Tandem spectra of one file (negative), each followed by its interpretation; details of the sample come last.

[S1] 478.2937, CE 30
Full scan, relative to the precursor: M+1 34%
(281.2484, 999) C18H33O2- (loss of C5H12NO5P)
(214.9937, 89)
(196.0377, 87) C5H11NO5P-
(215.0049, 65)
(211.1254, 62)
(78.9578, 42)
(103.9027, 42)
(401.9417, 41)
(179.0872, 40) C14H11-
(240.8643, 40)
Fragments are those of a lysophosphatidylethanolamine. Mass fits LPE 18:1, C23H46NO7P, as [M-H]-. Eluted at 2.7 min.

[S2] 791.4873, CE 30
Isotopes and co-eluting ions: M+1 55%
(253.2169, 999) C16H29O2-
(327.2323, 274) C22H31O2-
(414.0459, 180)
(491.2619, 176)
(283.2434, 171) C21H31-
(295.9519, 161)
(232.8368, 160)
(102.9141, 147)
Likely formula C44H73O10P ([M-H]-, ion C44H72O10P-). Class: Glycerophospholipids. Eluted at 7.6 min.

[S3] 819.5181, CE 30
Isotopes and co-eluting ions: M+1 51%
(281.2484, 999) C18H33O2-
(327.2327, 186) C22H31O2-
(283.2427, 144) C21H31-
(302.8381, 47)
(152.9949, 46) C3H6O5P-
Level 3: PG 18:1_22:6 | C46H77O10P | [M-H]-. Eluted at 8.8 min.

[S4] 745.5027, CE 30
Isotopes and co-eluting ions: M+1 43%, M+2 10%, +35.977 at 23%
(253.2173, 999) C16H29O2-
(281.2483, 924) C18H33O2-
(708.4852, 108)
(702.4782, 81)
(61.9531, 74)
(331.7028, 74)
(288.3204, 70)
Ion formula probably C40H74O10P-. Eluted at 9.0 min.

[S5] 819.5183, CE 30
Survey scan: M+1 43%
(281.2487, 999) C18H33O2-
(302.8246, 276)
(327.2318, 177) C22H31O2-
(702.0195, 143)
(283.2430, 138) C21H31-
(365.0302, 116)
(524.8754, 103)
(365.7231, 101)
(489.1651, 99)
(62.0741, 98)
(302.8454, 96)
(396.2027, 94)
(82.9800, 93)
(336.8238, 91)
(225.7516, 89)
(77.9057, 76)
Likely formula C46H77O10P ([M-H]-, ion C46H76O10P-). Class: Glycerophospholipids. Eluted at 9.1 min.

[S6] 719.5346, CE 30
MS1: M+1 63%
(659.5131, 999) C36H72N2O6P- (loss of C2H4O2)
(168.0422, 548) C4H11NO4P-
(302.8372, 291)
(701.5212, 172) C38H74N2O7P- (loss of H2O)
(429.9856, 114)
(653.8235, 106)
(476.1145, 103)
(119.0834, 100) C4H11N2O2-
(85.9779, 93)
Fragments are those of a sphingomyelin. Mass fits SM 32:1;O2, C37H75N2O6P, as [M+HCOO]-. Sum composition; the individual chains are not resolved. Eluted at 9.2 min.

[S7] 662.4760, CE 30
(227.2013, 999) C14H27O2-
(255.2329, 176) C16H31O2-
(302.8236, 169)
(199.1701, 126) C12H23O2-
(433.7501, 74)
(612.7286, 69)
(409.0900, 66)
(102.0536, 58)
Likely formula C35H70NO8P ([M-H]-, ion C35H69NO8P-). Class: Glycerophospholipids. Eluted at 9.3 min.

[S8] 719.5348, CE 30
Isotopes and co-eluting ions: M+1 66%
(302.8282, 999)
(659.5131, 359) C36H72N2O6P- (loss of C2H4O2)
(701.6731, 342)
(168.0428, 280) C4H11NO4P-
(248.9995, 255)
(245.9984, 232)
(259.0049, 227)
Lipid: SM 32:1;O2 (C37H75N2O6P, [M+HCOO]-). Eluted at 9.3 min.

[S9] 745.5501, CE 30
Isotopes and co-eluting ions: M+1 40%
(685.5280, 999) C38H74N2O6P- (loss of C2H4O2)
(168.0423, 708) C4H11NO4P-
(78.9578, 256)
(302.8293, 174)
(281.2482, 119) C18H33O2-
(253.2168, 104) C16H29O2-
(62.0578, 73)
(685.5928, 63)
(701.1488, 63)
(662.7078, 47)
(389.3726, 44)
(583.7160, 41)
(611.5176, 40) C37H72O4P- (loss of C3H6N2O4)
Lipid: SM 34:2;O2 (C39H77N2O6P, [M+HCOO]-). Eluted at 9.4 min.

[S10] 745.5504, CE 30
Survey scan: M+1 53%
(685.5273, 999) C38H74N2O6P- (loss of C2H4O2)
(168.0425, 692) C4H11NO4P-
(215.0020, 410)
(255.2327, 211) C16H31O2-
(279.2326, 196) C18H31O2-
(273.0649, 140) C10H14N2O5P-
(548.1566, 135)
(664.3323, 132)
(321.7330, 124)
(302.8235, 123)
(382.9535, 114)
(180.1212, 114)
(97.0173, 111)
Level 3: SM 34:2;O2 | C39H77N2O6P | [M+HCOO]-. Eluted at 9.6 min.

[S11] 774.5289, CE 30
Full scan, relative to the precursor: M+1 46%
(253.2171, 999) C16H29O2-
C40H76NO8P, [M+HCOO]-: PC 16:1_16:1 or an isomer (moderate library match). Belongs to phosphatidylcholine. Eluted at 9.6 min.

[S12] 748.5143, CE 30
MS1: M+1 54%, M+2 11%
(253.2169, 999) C16H29O2-
(227.2012, 727) C14H27O2-
(225.1853, 67) C14H25O2-
(302.8356, 50)
(267.2320, 47) C17H31O2-
(168.0423, 46) C4H11NO4P-
Likely formula C38H74NO8P ([M+HCOO]-, ion C39H75NO10P-). Class: Glycerophospholipids. Eluted at 9.6 min.

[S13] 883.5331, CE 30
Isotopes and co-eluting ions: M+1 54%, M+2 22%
(302.8263, 999)
(281.2477, 863) C18H33O2-
(303.2322, 627) C20H31O2-
(241.0110, 587) C6H10O8P-
(705.6818, 315)
(705.7459, 291)
(223.0014, 233) C6H8O7P-
(612.3469, 220)
(133.1688, 206)
(609.6887, 183)
(379.0376, 178) C20H12O6P-
(275.2683, 175)
(66.0785, 170)
(91.1263, 165)
Fragments are those of a phosphatidylinositol. Mass fits PI 18:1_20:4, C47H81O13P, as [M-H]-. Eluted at 9.7 min.

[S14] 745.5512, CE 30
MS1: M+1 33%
(685.5283, 999) C38H74N2O6P- (loss of C2H4O2)
(302.8387, 929)
(302.8177, 578)
(168.0424, 543) C4H11NO4P-
(152.9945, 382)
(644.2828, 371)
(702.1315, 332)
(418.2690, 330)
(279.7013, 314)
(478.1395, 311)
(549.3017, 307)
(473.6943, 299)
(621.0615, 294)
(125.0476, 287)
(625.3798, 276)
Fragments are those of a sphingomyelin. Mass fits SM 34:2;O2, C39H77N2O6P, as [M+HCOO]-. Eluted at 9.8 min.

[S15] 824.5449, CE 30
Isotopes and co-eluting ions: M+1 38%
(303.2329, 999) C20H31O2-
(253.2169, 512) C16H29O2-
(214.9404, 245)
(302.8235, 97)
(497.6051, 93)
(666.8849, 75)
(398.2587, 64)
(72.1066, 59)
Lipid PC 36:5 (C44H78NO8P, [M+HCOO]-); chains and positions are not fixed. Eluted at 9.9 min.

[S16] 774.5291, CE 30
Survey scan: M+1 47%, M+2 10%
(253.2170, 999) C16H29O2-
(279.2329, 76) C18H31O2-
(302.8354, 51)
Level 3: C40H76NO8P | [M+HCOO]- | PC 16:1_16:1 or isomer. Belongs to phosphatidylcholine. Eluted at 10.0 min.

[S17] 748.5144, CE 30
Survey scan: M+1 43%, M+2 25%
(253.2169, 999) C16H29O2-
(225.1858, 743) C14H25O2-
(227.2013, 651) C14H27O2-
(302.8246, 361)
(255.2326, 316) C16H31O2-
(275.3250, 126)
(710.1529, 124)
(62.0588, 113)
(112.8541, 110)
(81.0266, 103)
(59.0142, 97) C2H3O2-
(55.9977, 96)
Likely formula C38H74NO8P ([M+HCOO]-, ion C39H75NO10P-). Class: Glycerophospholipids. Eluted at 10.0 min.

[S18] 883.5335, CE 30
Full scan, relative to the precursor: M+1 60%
(303.2331, 999) C20H31O2-
(281.2482, 943) C18H33O2-
(302.8233, 793)
(241.0111, 669) C6H10O8P-
(152.9947, 348) C3H6O5P-
(307.1332, 266) C20H19O3-
(62.0725, 236)
(458.2370, 232)
(702.4868, 231) C45H66O6-•
(739.7380, 226)
(72.8881, 214)
(205.7580, 206)
(236.2527, 205)
Level 3: PI 18:1_20:4 | C47H81O13P | [M-H]-. Eluted at 10.0 min.

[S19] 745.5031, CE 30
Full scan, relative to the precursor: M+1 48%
(253.2170, 999) C16H29O2-
(281.2484, 802) C18H33O2-
(302.8230, 189)
(619.8842, 69)
(64.9000, 66)
(349.2953, 60) C19H41O5-
(220.1112, 55)
(290.0796, 54)
(588.7385, 54)
(62.0600, 54)
(78.9015, 49)
(152.9954, 48) C3H6O5P-
PG 16:1_18:1, C40H75O10P, [M-H]-; phosphatidylglycerol (or its isomer BMP) by its class-specific fragments. Double-bond positions are not determined. Eluted at 10.1 min.

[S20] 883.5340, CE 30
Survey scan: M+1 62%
(302.8315, 999)
(281.2489, 652) C18H33O2-
(303.2330, 641) C20H31O2-
(703.5349, 356) C39H75O10- (loss of C8H5O3P)
(241.0113, 349) C6H10O8P-
(252.8116, 225)
(369.0618, 213) C19H13O8-
(247.2847, 208)
(138.0536, 205)
(260.1567, 194) C20H20-•
(273.1919, 183)
PI 18:1_20:4, C47H81O13P, [M-H]-; phosphatidylinositol by its class-specific fragments. Eluted at 10.2 min.

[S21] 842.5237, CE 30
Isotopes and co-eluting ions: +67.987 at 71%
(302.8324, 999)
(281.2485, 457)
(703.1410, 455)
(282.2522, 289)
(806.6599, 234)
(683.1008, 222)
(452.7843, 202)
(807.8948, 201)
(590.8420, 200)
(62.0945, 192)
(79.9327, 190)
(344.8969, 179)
Unknown. Eluted at 10.5 min.

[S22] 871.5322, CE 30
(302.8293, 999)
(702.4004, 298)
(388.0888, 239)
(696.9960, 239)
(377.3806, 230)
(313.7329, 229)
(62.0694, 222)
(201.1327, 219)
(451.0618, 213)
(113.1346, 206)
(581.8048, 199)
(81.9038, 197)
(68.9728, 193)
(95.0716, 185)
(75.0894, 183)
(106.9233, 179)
Unassigned. Eluted at 10.5 min.

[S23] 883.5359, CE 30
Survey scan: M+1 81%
(302.8211, 999)
(302.8425, 632)
(716.0761, 479)
(283.2649, 368) C18H35O2-
(112.9844, 353)
(241.0127, 343)
(301.2176, 296) C20H29O2-
(778.8987, 232)
(558.6271, 232)
(437.5205, 219)
(710.7029, 198)
(252.0014, 195)
(102.0680, 189)
(303.7281, 178)
(67.9104, 164)
PI 18:0_20:5, C47H81O13P, [M-H]-; phosphatidylinositol by its class-specific fragments. Eluted at 10.6 min.

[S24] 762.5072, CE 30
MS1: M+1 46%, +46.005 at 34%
(281.2485, 999) C18H33O2-
(253.2177, 848) C16H29O2-
(301.2169, 791) C20H29O2-
(239.2011, 610) C15H27O2-
(255.2330, 501) C16H31O2-
(241.2171, 486) C15H29O2-
(302.8202, 269)
(302.8402, 249)
(279.2330, 232) C18H31O2-
(303.2320, 212) C20H31O2-
(196.0380, 195) C5H11NO5P-
(62.0547, 186)
(701.9369, 176)
(735.8163, 153)
(348.0204, 152)
(606.7979, 149)
(257.1173, 145) C16H17O3-
(229.9733, 140)
(60.0785, 124)
(199.2298, 123)
(219.2806, 119)
Head-group and chain ions give phosphatidylethanolamine: PE 18:1_20:5, C43H74NO8P, [M-H]-. Chain lengths come from the fragments; sn-positions and double-bond positions are open. Eluted at 10.6 min.

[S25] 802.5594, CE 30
(281.2486, 999) C18H33O2-
(253.2167, 954) C16H29O2-
(302.8245, 637)
(704.0236, 304)
(62.0907, 178)
(493.5540, 163)
(573.0685, 156)
(384.8061, 154)
(248.0765, 153) C9H14NO7-
(273.9991, 152)
(227.0390, 151)
(218.2220, 150)
The ion is C43H81NO10P-. Class: Glycerophospholipids. Eluted at 10.9 min.

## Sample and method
Acquired on: Thermo Q Exactive HF-X Orbitrap
Preparation in this study: Cells treated 24 h, MTBE/methanol lipid extraction with SPLASH LIPIDOMIX internal standard; reversed phase C30 LC, Q Exactive HF-X, polarity switching, MS 200-1400 m/z.
Method: data-dependent MS2, negative mode
Run type: pooled QC
Run details: material: Hep3B Cells; chromatography: Reversed phase; Thermo Accucore C30 (150 x 2.1mm,2.6um)
Project: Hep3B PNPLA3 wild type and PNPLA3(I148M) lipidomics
